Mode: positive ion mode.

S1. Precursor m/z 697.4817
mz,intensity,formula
697.477,6,C39H70O8P+ (precursor)
695.457,13,
694.463,10,
601.517,15,C39H69O4+ (loss of HO4P)
600.506,39,
599.502,100,C39H67O4+ (loss of H3PO4)
597.494,10,
596.465,7,
575.496,8,
337.266,19,
264.227,6,
263.222,20,C14H31O4+
245.209,10,
173.001,6,
161.112,6,
154.989,9,C6H4O3P+
135.093,8,
133.076,6,
123.094,7,
121.074,7,
109.075,7,
95.058,7,
Which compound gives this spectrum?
Likely formula C39H69O8P ([M+H]+, ion C39H70O8P+). Class: Glycerophospholipids. Observed at 396 s.

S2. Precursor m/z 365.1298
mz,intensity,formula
365.130,61,C14H15F2N8O2+ (precursor)
347.117,15,C14H13F2N8O+ (loss of H2O)
337.134,44,C13H15F2N8O+ (loss of CO)
319.123,19,C13H13F2N8+ (loss of CH2O2)
309.140,13,C12H15F2N8+ (loss of C2O2)
309.065,21,C10H7F2N8O2+ (loss of C4H8)
281.068,16,
264.065,12,C9H7FN7O2+
257.066,23,C10H7N7O2+•
255.051,40,
229.070,68,C9H7N7O+•
228.059,19,
227.055,100,C9H5N7O+•
213.039,12,
211.058,19,
183.061,13,
177.034,19,
139.017,17,
135.021,15,
119.024,15,
109.040,53,C5H5N2O+
81.040,13,
Identity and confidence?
The ion is best explained as C14H15F2N8O2+. Observed at 253 s.

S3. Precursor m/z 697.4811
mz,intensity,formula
695.447,8,
694.445,8,
601.512,23,
600.505,40,
599.501,100,C39H67O4+ (loss of H3PO4)
598.486,14,
597.489,15,C39H65O4+ (loss of H5O4P)
577.513,7,
575.500,6,
337.262,20,
264.227,7,
263.224,19,
245.210,8,
163.130,5,
154.989,9,C6H4O3P+
135.091,10,
133.079,8,
123.092,10,
121.074,6,
109.077,14,
95.057,8,
81.039,11,
Annotation?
Likely formula C39H69O8P ([M+H]+, ion C39H70O8P+). Class: Glycerophospholipids. Observed at 397 s.

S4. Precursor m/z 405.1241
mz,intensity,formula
405.124,100,C16H15F2N8O3+ (precursor)
280.094,2,
279.086,1,
252.097,4,C9H12N6O3+•
214.040,3,
213.035,22,
191.052,1,C8H9F2O3+
Which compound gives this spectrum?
Formula only (level 4): ion C16H15F2N8O3+; adduct uncertain. Observed at 252 s.

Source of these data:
Source: Heterobasidion occidentale
MS platform: impact HD
Setting: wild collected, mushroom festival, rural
Extract: methanol
Material: mushroom fruiting body tissue
Dataset: Mount Pisgah Mushrooms 2019 Samples
